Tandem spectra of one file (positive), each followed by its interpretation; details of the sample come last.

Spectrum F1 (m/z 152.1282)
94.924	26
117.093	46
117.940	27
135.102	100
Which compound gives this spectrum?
Composition C6H18NO3+; not identified further. RT = 1.1 min.
Ranked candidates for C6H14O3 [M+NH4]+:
  1,1'-oxydi-2-propanol, CC(O)COCC(C)O (0.25)
  none of these (0.75)

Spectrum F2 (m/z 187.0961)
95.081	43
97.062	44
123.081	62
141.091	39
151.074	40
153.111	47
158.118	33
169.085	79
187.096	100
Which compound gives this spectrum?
C9H15O4+; most likely C9H14O4 as [M+H]+. No structure assigned. RT = 2.5 min

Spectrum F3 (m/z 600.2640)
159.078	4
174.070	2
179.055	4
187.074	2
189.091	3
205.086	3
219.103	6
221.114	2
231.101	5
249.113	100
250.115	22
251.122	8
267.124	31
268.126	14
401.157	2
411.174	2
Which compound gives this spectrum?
Main product ions: 267.124 C14H19O5+, 249.113 C14H17O4+, 231.101 C14H15O3+, 219.103 C13H15O3+, 189.091 C12H13O2+, 187.074 C12H11O2+. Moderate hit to Lyoniresinol 9'-glucoside, COc1cc(C2c3c(cc(OC)c(O)c3OC)CC(CO)C2COC2OC(CO)C(O)C(O)C2O)cc(OC)c1O; C28H38O13 as [M+NH4]+. The formula is firmer than the structure. The isomer COc1cc(C2c3cc(OC)c(OC4OC(CO)C(O)C(O)C4O)c(OC)c3CC(CO)C2CO)cc(OC)c1O fits about as well. Class: Lignans, neolignans and related compounds > Lignan glycosides. RT = 2.8 min

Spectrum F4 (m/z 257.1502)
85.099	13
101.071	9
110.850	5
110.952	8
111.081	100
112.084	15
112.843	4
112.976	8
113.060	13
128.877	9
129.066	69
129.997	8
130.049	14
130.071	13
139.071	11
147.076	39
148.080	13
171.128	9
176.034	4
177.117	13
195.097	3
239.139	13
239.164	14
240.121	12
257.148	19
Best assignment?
Peaks explained: 147.076 C5H11N2O3+, 130.049 C5H8NO3+, 129.066 C5H9N2O2+, 111.081 C7H11O+. C12H21N2O4+; most likely C12H20N2O4 as [M+H]+. No structure assigned. Likely class: Carboxylic acids and derivatives. RT = 2.9 min.
Ranked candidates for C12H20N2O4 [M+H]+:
  N(2)-[(2E)-3-methylhex-2-enoyl]-glutamine, CCCC(C)=CC(=O)NC(CCC(N)=O)C(=O)O (0.30)
  none of these (0.70)

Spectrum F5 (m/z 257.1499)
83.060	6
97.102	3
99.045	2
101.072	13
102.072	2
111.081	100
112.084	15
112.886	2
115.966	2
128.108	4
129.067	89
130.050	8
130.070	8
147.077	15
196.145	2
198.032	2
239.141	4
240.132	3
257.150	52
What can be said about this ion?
Fragments: 129.067 C5H9N2O2+, 111.081 C7H11O+. C12H21N2O4+; most likely C12H20N2O4 as [M+H]+. No structure assigned. RT = 2.9 min.
Ranked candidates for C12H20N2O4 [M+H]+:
  N(2)-[(2E)-3-methylhex-2-enoyl]-glutamine, CCCC(C)=CC(=O)NC(CCC(N)=O)C(=O)O (0.30)
  none of these (0.70)

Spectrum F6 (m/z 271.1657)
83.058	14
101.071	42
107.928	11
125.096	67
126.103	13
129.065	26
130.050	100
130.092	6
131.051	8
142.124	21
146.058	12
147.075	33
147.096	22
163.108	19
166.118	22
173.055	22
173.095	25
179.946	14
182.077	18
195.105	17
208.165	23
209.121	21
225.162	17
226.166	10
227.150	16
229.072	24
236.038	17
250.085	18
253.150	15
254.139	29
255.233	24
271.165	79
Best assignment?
Composition C13H23N2O4+; not identified further. Likely class: Carboxylic acids and derivatives. RT = 3.2 min

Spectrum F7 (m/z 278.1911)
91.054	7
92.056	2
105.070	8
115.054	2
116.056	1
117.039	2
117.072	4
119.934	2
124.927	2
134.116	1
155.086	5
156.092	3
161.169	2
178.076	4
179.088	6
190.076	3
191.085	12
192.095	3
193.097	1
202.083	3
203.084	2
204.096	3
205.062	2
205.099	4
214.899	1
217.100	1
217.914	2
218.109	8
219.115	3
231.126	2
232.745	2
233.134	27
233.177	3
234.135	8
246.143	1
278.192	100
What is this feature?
Fragment formulas: 233.134 C18H17+, 205.099 C16H13+, 191.085 C15H11+, 155.086 C12H11+, 105.070 C8H9+, 91.054 C7H7+. Composition C20H24N+; not identified further. Likely class: Dibenzocycloheptenes. RT = 4.2 min

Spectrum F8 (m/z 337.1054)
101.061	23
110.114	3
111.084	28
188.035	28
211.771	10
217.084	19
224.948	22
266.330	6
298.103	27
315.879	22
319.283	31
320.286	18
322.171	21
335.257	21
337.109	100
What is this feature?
Unknown. RT = 4.7 min

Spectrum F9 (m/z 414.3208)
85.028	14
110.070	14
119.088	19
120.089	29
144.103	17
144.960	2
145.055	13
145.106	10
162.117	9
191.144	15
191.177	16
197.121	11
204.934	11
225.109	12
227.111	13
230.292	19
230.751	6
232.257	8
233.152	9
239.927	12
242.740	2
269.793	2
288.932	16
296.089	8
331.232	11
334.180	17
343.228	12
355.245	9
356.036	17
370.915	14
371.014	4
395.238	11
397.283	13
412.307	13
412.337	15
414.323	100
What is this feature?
Assigned ions: 355.245 C20H35O5+, 191.144 C13H19O+, 85.028 C4H5O2+. Fragments are those of a acylcarnitine. Mass fits CAR 16:1;O, C23H43NO5, as [M+H]+. RT = 5.3 min

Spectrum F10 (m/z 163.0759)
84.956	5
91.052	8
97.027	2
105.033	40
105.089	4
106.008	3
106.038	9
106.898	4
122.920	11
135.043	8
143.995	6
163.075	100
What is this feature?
Main product ions: 135.043 C8H7O2+, 105.033 C7H5O+. C10H11O2+; most likely C10H10O2 as [M+H]+. No structure assigned. RT = 6.3 min.
Ranked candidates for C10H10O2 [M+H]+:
  Benzoylacetone, CC(=O)CC(=O)c1ccccc1 (0.44)
  Allyl benzoate, C=CCOC(=O)c1ccccc1 (0.11)
  3,6-dimethyl-1,4-benzodioxine, CC1=COc2ccc(C)cc2O1 (0.11)
  none of these (0.34)

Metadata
Source: Homo sapiens
Instrument: maXis
Run details: treatment: personal products resumed; method: C18 positive ESI, maXis Q-TOF; clinical group: healthy; material: skin swab, Armpit; time: week 8
Dataset: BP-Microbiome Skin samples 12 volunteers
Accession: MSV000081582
